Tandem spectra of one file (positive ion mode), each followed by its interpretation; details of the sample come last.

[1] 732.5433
(59.0495, 999) <C3H7O+>
(117.0907, 370) <C6H13O2+>
(184.0733, 214) <C9H12O4+•>
(175.1328, 105) <C9H19O3+>
(104.1068, 105)
(57.0340, 57) <C3H5O+>
C36H74O13, seen as [M+NH4]+; assigned to PPG (12), CC(O)COC(C)COC(C)COC(C)COC(C)COC(C)COC(C)COC(C)COC(C)COC(C)COC(C)COC(C)CO. Likely class: Organooxygen compounds. Confidence 0.92. Elutes at 7.5 min.
Structure candidates for C36H74O13 [M+NH4]+, most likely first: PPG (12), CC(O)COC(C)COC(C)COC(C)COC(C)COC(C)COC(C)COC(C)COC(C)COC(C)COC(C)COC(C)CO 92% | other 8%

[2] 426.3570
(85.0284, 999) <C4H5O2+>
(426.3573, 409) <C25H48NO4+ precursor>
(60.0811, 130) <C3H10N+>
Composition C25H48NO4+; not identified further. Likely class: Fatty Acyls. Confidence 1.00. Elutes at 7.6 min.

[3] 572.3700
(184.0731, 999) <C5H15NO4P+>
(313.2728, 292) <C19H37O3+>
(104.1068, 234) <C5H14NO+>
(86.0963, 148) <C5H12N+>
(155.0102, 69) <C3H8O5P+>
(124.9996, 48) <C2H6O4P+>
Lipid: LPC 22:4 (C30H54NO7P, [M+H]+). Double-bond position and branching are not determined. Elutes at 7.8 min.

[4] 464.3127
(292.2992, 999) <C20H38N+>
(310.3094, 552) <C20H40NO+>
(464.3120, 301) <C23H47NO6P+ precursor>
(446.3032, 244) <C23H45NO5P+>
(84.0808, 108) <C5H10N+>
(81.0700, 94) <C6H9+>
(293.3024, 90)
(95.0854, 86) <C7H11+>
(155.0101, 73) <C3H8O5P+>
(390.2751, 71) <C20H41NO4P+>
(311.3136, 61)
(67.0546, 54) <C5H7+>
(83.0856, 53) <C6H11+>
(109.1011, 48) <C8H13+>
(142.0270, 44) <C2H9NO4P+>
(98.9842, 42) <H4O4P+>
Ion C23H47NO6P+, likely [M+H]+ of C23H46NO6P; structure open. Likely class: Glycerophospholipids. Confidence 0.98. Elutes at 7.9 min.
Structure candidates for C23H46NO6P [M+H]+, most likely first: CCCCCC=CCC=CCCCCCCCCNCCOP(=O)(O)OCC(O)CO (in silico) 13% | other 87%

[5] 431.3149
(97.0647, 999) <C6H9O+>
(395.2942, 737) <C27H39O2+>
(177.1271, 549) <C12H17O+>
(431.3177, 509) <C27H43O4+ precursor>
(269.1896, 281) <C19H25O+>
(413.3048, 280) <C27H41O3+>
(367.2999, 188) <C26H39O+>
(109.1011, 178) <C8H13+>
(95.0855, 168) <C7H11+>
(377.2842, 167) <C27H37O+>
(81.0701, 155) <C6H9+>
(97.1012, 148) <C7H13+>
(119.0854, 140) <C9H11+>
(173.1323, 130) <C13H17+>
(109.0648, 130) <C7H9O+>
(121.1012, 116) <C9H13+>
(159.1169, 116) <C12H15+>
(149.0961, 113) <C10H13O+>
C27H42O4, seen as [M+H]+; assigned to CC(CCCC(C)C1CCC2C3C(O)CC4=CC(=O)CCC4(C)C3CCC12C)C(=O)O. Likely class: Steroids and steroid derivatives. Confidence 0.95. Elutes at 7.9 min.
Structure candidates for C27H42O4 [M+H]+, most likely first: CC(CCCC(C)C1CCC2C3C(O)CC4=CC(=O)CCC4(C)C3CCC12C)C(=O)O 95% | other 5%

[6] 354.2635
(354.2635, 999) <C20H36NO4+ precursor>
(103.0751, 230) <C5H11O2+>
(308.8986, 222)
(294.2410, 177)
(95.0853, 72) <C7H11+>
(139.1118, 66) <C9H15O+>
(60.0448, 66) <C2H6NO+>
(81.0699, 64) <C6H9+>
(277.2141, 57)
(295.2247, 36)
(121.1013, 34) <C9H13+>
(97.1010, 33) <C7H13+>
(67.0545, 33) <C5H7+>
(69.0702, 30) <C5H9+>
(93.0699, 29) <C7H9+>
(198.1492, 28) <C11H20NO2+>
(107.0851, 28) <C8H11+>
(276.2308, 27) <C18H30NO+>
Composition C20H36NO4+; not identified further. Confidence 0.99. Elutes at 7.4 min.

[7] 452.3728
(85.0284, 999) <C4H5O2+>
(452.3729, 612) <C27H50NO4+ precursor>
(60.0811, 164) <C3H10N+>
(69.0701, 48) <C5H9+>
Composition C27H50NO4+; not identified further. Likely class: Fatty Acyls. Confidence 1.00. Elutes at 7.8 min.

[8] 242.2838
(242.2840, 999) <C16H36N+ precursor>
(57.0703, 456) <C4H9+>
(71.0857, 354) <C5H11+>
(85.1012, 228) <C6H13+>
Composition C16H36N+; not identified further. Likely class: Organonitrogen compounds. Confidence 1.00. Elutes at 7.3 min.

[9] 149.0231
(149.0232, 999) <C8H5O3+ precursor>
(121.0282, 184) <C7H5O2+>
(67.9352, 51)
(65.0388, 41) <C5H5+>
(144.9823, 34)
(93.0334, 27) <C6H5O+>
(111.0437, 25)
(126.9717, 14)
(125.9611, 14)
(140.9512, 14)
(81.0447, 14)
(105.0334, 14) <C7H5O+>
(146.9745, 10)
(110.0835, 9)
(95.0307, 8)
Composition C8H5O3+; not identified further. Confidence 0.90. Elutes at 7.6 min.

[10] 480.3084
(339.2891, 999) <C21H39O3+>
(340.2923, 134)
(95.0853, 115) <C7H11+>
(83.0855, 96) <C6H11+>
(81.0699, 94) <C6H9+>
(69.0701, 92) <C5H9+>
(121.1011, 69) <C9H13+>
(97.1010, 69) <C7H13+>
(135.1168, 60) <C10H15+>
(109.1012, 51) <C8H13+>
(67.0545, 49) <C5H7+>
(57.0339, 43) <C3H5O+>
(57.0703, 40) <C4H9+>
LPE 18:1, C23H46NO7P, [M+H]+; lysophosphatidylethanolamine by its class-specific fragments. Elutes at 7.6 min.

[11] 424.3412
(85.0284, 999) <C4H5O2+>
(424.3417, 571) <C25H46NO4+ precursor>
(60.0811, 150) <C3H10N+>
(69.0701, 78) <C5H9+>
(83.0855, 53) <C6H11+>
(144.1018, 41) <C7H14NO2+>
Composition C25H46NO4+; not identified further. Likely class: Fatty Acyls. Confidence 1.00. Elutes at 7.3 min.

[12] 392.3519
(392.3537, 999) <C25H46NO2+ precursor>
(333.2780, 904) <C22H37O2+>
(149.0233, 886)
(81.0699, 330) <C6H9+>
(93.0699, 249) <C7H9+>
(95.0856, 246) <C7H11+>
(67.0545, 236) <C5H7+>
(107.0852, 227) <C8H11+>
(69.0701, 214) <C5H9+>
(121.1010, 168) <C9H13+>
(79.0542, 143) <C6H7+>
(71.0857, 127) <C5H11+>
(334.2806, 121)
(150.0264, 112)
(83.0856, 109) <C6H11+>
(55.0547, 105) <C4H7+>
(109.1009, 66) <C8H13+>
(57.0703, 65) <C4H9+>
Ion C25H46NO2+, likely [M]+ of C25H46NO2; structure open. Confidence 0.91. Elutes at 7.8 min.

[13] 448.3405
(85.0284, 999) <C4H5O2+>
(448.3416, 994) <C27H46NO4+ precursor>
(60.0811, 260) <C3H10N+>
(81.0699, 191) <C6H9+>
(95.0854, 170) <C7H11+>
(93.0697, 148) <C7H9+>
(67.0544, 135) <C5H7+>
(121.1012, 104) <C9H13+>
(144.1022, 88) <C7H14NO2+>
(79.0542, 86) <C6H7+>
(69.0701, 86) <C5H9+>
(107.0853, 77) <C8H11+>
(133.1010, 56) <C10H13+>
(91.0540, 47) <C7H7+>
(119.0851, 46) <C9H11+>
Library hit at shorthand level: CAR 20:4 | C27H45NO4 | [M+H]+. Double-bond position and branching are not determined. (acylcarnitine). Elutes at 7.3 min.

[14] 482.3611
(104.1069, 999) <C5H14NO+>
(482.3601, 179) <C24H53NO6P+ precursor>
(184.0732, 137) <C5H15NO4P+>
(86.0964, 111) <C5H12N+>
(124.9997, 60) <C2H6O4P+>
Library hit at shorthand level: LPC O-16:0 | C24H52NO6P | [M+H]+. The spectrum gives chain length, not branching or attachment site. (ether lysophosphatidylcholine). Elutes at 7.7 min.

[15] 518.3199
(104.1068, 999) <C5H14NO+>
(459.2477, 451) <C21H41NaO7P+>
(146.9815, 181) <C2H5NaO4P+>
(86.0964, 165) <C5H12N+>
(518.3209, 123) <C24H50NNaO7P+ precursor>
(313.2725, 93) <C19H37O3+>
(460.2511, 58)
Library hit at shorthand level: LPC 16:0 | C24H50NO7P | [M+Na]+. (lysophosphatidylcholine). Elutes at 7.5 min.

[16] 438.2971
(266.2838, 999) <C18H36N+>
(284.2941, 438) <C18H38NO+>
(438.2977, 260) <C21H45NO6P+ precursor>
(420.2868, 205) <C21H43NO5P+>
(84.0808, 91) <C5H10N+>
(364.2616, 83) <C18H39NO4P+>
(267.2870, 81)
(155.0101, 68) <C3H8O5P+>
(285.2973, 53)
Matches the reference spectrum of LPE O-16:1: C21H44NO6P, ion [M+H]+. Compound class: ether lysophosphatidylethanolamine. Elutes at 7.7 min.

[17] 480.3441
(104.1069, 999) <C5H14NO+>
(480.3445, 676) <C24H51NO6P+ precursor>
(86.0964, 443) <C5H12N+>
(184.0732, 333) <C5H15NO4P+>
(124.9997, 258) <C2H6O4P+>
(181.0258, 189) <C5H10O5P+>
(339.2892, 156) <C21H39O3+>
(240.0993, 129) <C8H19NO5P+>
(60.0812, 78) <C3H10N+>
Composition C24H51NO6P+; not identified further. Likely class: Glycerophospholipids. Confidence 1.00. Elutes at 7.7 min.

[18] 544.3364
(104.1068, 999) <C5H14NO+>
(485.2632, 456) <C23H43NaO7P+>
(146.9816, 182) <C2H5NaO4P+>
(86.0964, 149) <C5H12N+>
(544.3370, 126) <C26H52NNaO7P+ precursor>
(184.0730, 76)
(339.2888, 54) <C21H39O3+>
(486.2690, 51)
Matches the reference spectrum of LPC 18:1: C26H52NO7P, ion [M+Na]+. Double-bond position and branching are not determined. (lysophosphatidylcholine). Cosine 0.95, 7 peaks. Elutes at 7.9 min.

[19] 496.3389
(184.0732, 999) <C5H15NO4P+>
(104.1069, 873) <C5H14NO+>
(86.0964, 189) <C5H12N+>
(496.3387, 166) <C24H51NO7P+ precursor>
(124.9997, 63) <C2H6O4P+>
(478.3294, 62) <C24H49NO6P+>
(60.0811, 49) <C3H10N+>
Level 3: LPC 16:0 | C24H50NO7P | [M+H]+. Elutes at 7.9 min.

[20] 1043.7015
(184.0732, 999) <C5H15NO4P+>
(104.1068, 916) <C5H14NO+>
(522.3548, 407)
(86.0964, 166) <C5H12N+>
(504.3442, 68) <C26H51NO6P+>
(124.9996, 50) <C2H6O4P+>
(60.0811, 49) <C3H10N+>
Composition C52H105N2O14P2+; not identified further. Likely class: Glycerophospholipids. Confidence 0.99. Elutes at 7.7 min.

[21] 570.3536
(184.0731, 999) <C5H15NO4P+>
(104.1068, 166) <C5H14NO+>
(86.0964, 133) <C5H12N+>
(185.0768, 56)
(124.9997, 54) <C2H6O4P+>
[M+H]+ of LPC 22:5, C30H52NO7P (rule-based lipid annotation). Elutes at 7.5 min.

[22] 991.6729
(184.0731, 999) <C5H15NO4P+>
(104.1069, 268) <C5H14NO+>
(496.3384, 163) <C24H51NO7P+>
(86.0965, 79) <C5H12N+>
Composition C48H101N2O14P2+; not identified further. Likely class: Glycerophospholipids. Confidence 0.98. Elutes at 7.5 min.

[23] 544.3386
(184.0730, 999) <C5H15NO4P+>
(104.1068, 996) <C5H14NO+>
(185.0766, 259)
(86.0964, 257) <C5H12N+>
(105.1101, 233)
(124.9996, 109) <C2H6O4P+>
(60.0811, 81) <C3H10N+>
(186.0774, 69)
(87.0996, 60)
(527.3317, 40)
[M+H]+ of LPC 20:4, C28H50NO7P (rule-based lipid annotation). The chain is known only by its carbons and double bonds. Elutes at 7.4 min.

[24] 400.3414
(85.0284, 999) <C4H5O2+>
(400.3417, 455) <C23H46NO4+ precursor>
(60.0811, 107) <C3H10N+>
(341.2684, 57) <C20H37O4+>
Composition C23H46NO4+; not identified further. Likely class: Fatty Acyls. Confidence 1.00. Elutes at 7.5 min.

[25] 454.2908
(313.2726, 999) <C19H37O3+>
(57.0703, 139) <C4H9+>
(71.0857, 125) <C5H11+>
(95.0854, 88) <C7H11+>
(314.2758, 85)
(85.1012, 74) <C6H13+>
(83.0857, 58) <C6H11+>
(109.1012, 50) <C8H13+>
(57.0340, 48) <C3H5O+>
(81.0698, 42) <C6H9+>
Fragments are those of a lysophosphatidylethanolamine. Mass fits LPE 16:0, C21H44NO7P, as [M+H]+. Elutes at 7.4 min.

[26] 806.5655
(184.0731, 999) <C5H15NO4P+>
(104.1068, 215) <C5H14NO+>
(86.0964, 177) <C5H12N+>
(124.9997, 56) <C2H6O4P+>
(146.9812, 49)
[M+H]+ of PC 38:6, C46H80NO8P. Confidence 0.96. Elutes at 7.8 min.

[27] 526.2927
(385.2735, 999) <C25H37O3+>
(93.0698, 205) <C7H9+>
(67.0545, 196) <C5H7+>
(91.0543, 186) <C7H7+>
(104.1069, 155) <C5H14NO+>
(79.0543, 154) <C6H7+>
(81.0699, 142) <C6H9+>
(386.2765, 131)
(95.0854, 118) <C7H11+>
(119.0854, 107) <C9H11+>
(105.0697, 100) <C8H9+>
(184.0733, 94) <C5H15NO4P+>
(107.0855, 82) <C8H11+>
(145.1011, 71) <C11H13+>
(131.0856, 69) <C10H11+>
(121.1009, 65) <C9H13+>
(133.1011, 60) <C10H13+>
(117.0699, 58) <C9H9+>
Composition C27H45NO7P+; not identified further. Likely class: Glycerophospholipids. Confidence 1.00. Elutes at 7.3 min.

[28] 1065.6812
(104.1069, 999) <C5H14NO+>
(184.0731, 419)
(86.0964, 163) <C5H12N+>
(496.3401, 99)
(146.9813, 83) <C2H5NaO4P+>
(459.2466, 80)
(518.3229, 63)
(570.3536, 59)
(460.2530, 54)
(105.1103, 54)
(519.3251, 50)
(510.2654, 49)
(509.2633, 45)
(568.3347, 42)
[2M+Na]+ of LPC 18:1, C26H52NO7P. Another ion of the same compound would help confirm this. Confidence 0.90. Elutes at 7.6 min.

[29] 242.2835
(242.2842, 999) <C16H36N+ precursor>
(57.0702, 345) <C4H9+>
(71.0856, 307) <C5H11+>
(85.1012, 204) <C6H13+>
(159.9690, 144)
(141.9585, 45)
(113.9635, 40)
(91.9276, 38)
(180.2059, 36)
(86.9745, 29)
Composition C16H36N+; not identified further. Likely class: Organonitrogen compounds. Confidence 1.00. Elutes at 7.8 min.

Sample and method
Organism: Homo sapiens
MS platform: Q Exactive
Preparation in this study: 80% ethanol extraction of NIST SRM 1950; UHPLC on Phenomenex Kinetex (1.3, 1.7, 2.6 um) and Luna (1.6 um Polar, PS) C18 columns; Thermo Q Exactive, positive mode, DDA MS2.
Extract: 80% ethanol
Method: Luna 1.6 um C18 Polar
Dose: dilution factor 1
Material: serum (NIST SRM 1950)
Study: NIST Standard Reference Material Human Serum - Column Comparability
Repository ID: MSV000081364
